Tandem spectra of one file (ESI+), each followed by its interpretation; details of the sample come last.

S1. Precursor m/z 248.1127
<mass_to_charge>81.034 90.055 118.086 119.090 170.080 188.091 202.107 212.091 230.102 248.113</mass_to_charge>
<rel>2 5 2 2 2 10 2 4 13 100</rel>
<assignment>"C5H5O+" "C3H8NO2+" "C5H12NO2+" "" "C8H12NO3+ loss of C2H6O3" "C8H14NO4+ loss of C2H4O2" "C9H16NO4+ loss of CH2O2" "C10H14NO4+ loss of 2 H2O" "C10H16NO5+ loss of H2O" "C10H18NO6+ precursor"</assignment>
Call: Likely formula C10H17NO6 ([M+H]+, ion C10H18NO6+). Estimated probability 0.80. It comes off at 0.9 min.

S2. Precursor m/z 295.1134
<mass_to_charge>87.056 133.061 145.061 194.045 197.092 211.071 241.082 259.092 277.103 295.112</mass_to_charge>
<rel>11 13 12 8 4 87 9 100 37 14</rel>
<assignment>"C3H7N2O+" "C4H9N2O3+" "C5H9N2O3+" "C9H8NO4+" "C9H13N2O3+ loss of CH6O5" "C9H11N2O4+ loss of CH8O4" "C10H13N2O5+ loss of 3 H2O" "C10H15N2O6+ loss of 2 H2O" "C10H17N2O7+ loss of H2O" "C10H19N2O8+ precursor"</assignment>
Call: Likely formula C10H18N2O8 ([M+H]+, ion C10H19N2O8+). Class: Carboxylic acids and derivatives. Estimated probability 0.98. It comes off at 0.9 min.
Chance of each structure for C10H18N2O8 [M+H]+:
- Fructose-asparagine, NC(=O)CC(NCC(=O)C(O)C(O)C(O)CO)C(=O)O 0.31
- NC(=O)CC(NCC1(O)OCC(O)C(O)C1O)C(=O)O 0.04
- NC(=O)CC(NC(C=O)C(O)C(O)C(O)CO)C(=O)O (in silico) 0.04
- not listed 0.61

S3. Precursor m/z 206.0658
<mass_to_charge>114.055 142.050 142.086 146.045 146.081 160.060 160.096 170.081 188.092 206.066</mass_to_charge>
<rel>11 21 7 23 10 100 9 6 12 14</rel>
<assignment>"C5H8NO2+ loss of C2H4O4" "C6H8NO3+ loss of CH2O2 + H2O" "" "C5H8NO4+ loss of C2H4O2" "" "C6H10NO4+ loss of CH2O2" "" "" "" "C7H12NO6+ precursor"</assignment>
Call: Likely formula C7H11NO6 ([M+H]+, ion C7H12NO6+). Class: Carboxylic acids and derivatives. Estimated probability 0.98. It comes off at 1.0 min.

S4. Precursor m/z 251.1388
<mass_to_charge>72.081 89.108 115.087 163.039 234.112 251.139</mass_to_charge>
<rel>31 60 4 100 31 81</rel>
<assignment>"C4H10N+ (*CCCCN)" "C4H13N2+ (*NCCCCN)" "" "C9H7O3+ caffeoyl acylium" "C13H16NO3+ loss of NH3" "C13H19N2O3+ precursor"</assignment>
Call: Caffeoyl putrescin, NCCCCNC(=O)C=Cc1ccc(O)c(O)c1; C13H18N2O3, [M+H]+. No standard was run. Class: Cinnamic acids and derivatives. Estimated probability 0.99. It comes off at 1.0 min.
Chance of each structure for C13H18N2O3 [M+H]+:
- Caffeoyl putrescin, NCCCCNC(=O)C=Cc1ccc(O)c(O)c1 0.99
- not listed 0.01

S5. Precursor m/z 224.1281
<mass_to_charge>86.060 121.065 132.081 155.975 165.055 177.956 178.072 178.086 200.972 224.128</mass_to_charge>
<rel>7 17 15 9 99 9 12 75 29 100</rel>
<assignment>"C4H8NO+" "C8H9O+" "C9H10N+ loss of C3H8O3" "" "C9H9O3+ loss of C3H9N" "" "" "C10H12NO2+ loss of C2H6O" "" "C12H18NO3+ precursor"</assignment>
Call: Ion formula C12H18NO3+; adduct and structure open. Estimated probability 0.97. It comes off at 1.0 min.

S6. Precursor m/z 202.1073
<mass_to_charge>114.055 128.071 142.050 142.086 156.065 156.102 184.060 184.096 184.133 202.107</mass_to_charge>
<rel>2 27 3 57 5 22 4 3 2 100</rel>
<assignment>"" "C6H10NO2+ loss of C3H6O2" "" "C7H12NO2+ loss of C2H4O2" "C7H10NO3+ loss of C2H6O" "C8H14NO2+ loss of CH2O2" "" "C9H14NO3+ loss of H2O" "" "C9H16NO4+ precursor"</assignment>
Call: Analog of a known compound (CC(=O)OC(C)C(NC(C)C(=O)O)C(=O)O); mass difference -31.9898, -O2. That gives C9H15NO4 ([M+H]+). The scaffold is a hypothesis. It comes off at 1.0 min.

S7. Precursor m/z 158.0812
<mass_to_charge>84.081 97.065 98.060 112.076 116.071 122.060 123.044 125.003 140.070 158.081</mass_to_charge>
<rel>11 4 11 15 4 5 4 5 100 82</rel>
<assignment>"C5H10N+ loss of C2H2O3" "C6H9O+ loss of CH3NO2" "" "C6H10NO+ loss of CH2O2" "" "C7H8NO+ loss of 2 H2O" "" "" "C7H10NO2+ loss of H2O" "C7H12NO3+ precursor"</assignment>
Call: Level 3: related to the [M+H]+ ion of swainsonine, OC1CN2CCCC(O)C2C1O, with -CH4 (-16.0313 Da). So [M+H]+ of C7H11NO3. The scaffold is a hypothesis. It comes off at 1.1 min.

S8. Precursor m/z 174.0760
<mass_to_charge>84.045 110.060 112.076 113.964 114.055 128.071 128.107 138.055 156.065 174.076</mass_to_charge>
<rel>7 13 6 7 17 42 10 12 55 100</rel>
<assignment>"C4H6NO+ loss of C3H6O3" "C6H8NO+ loss of CH2O2 + H2O" "C6H10NO+ loss of CH2O3" "" "C5H8NO2+ loss of C2H4O2" "C6H10NO2+ loss of CH2O2" "" "C7H8NO2+ loss of 2 H2O" "C7H10NO3+ loss of H2O" "C7H12NO4+ precursor"</assignment>
Call: Ion formula C7H12NO4+; adduct and structure open. Class: Carboxylic acids and derivatives. Estimated probability 1.00. It comes off at 1.1 min.

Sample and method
Species: Solanum
Instrument: Q Exactive Plus
Preparation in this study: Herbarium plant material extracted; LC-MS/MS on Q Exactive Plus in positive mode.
Method: positive mode, Q Exactive Plus
Material: herbarium plant specimen
Title: RFA Herbarium Solanum samples 2018
Keywords: Solanum, Herbarium
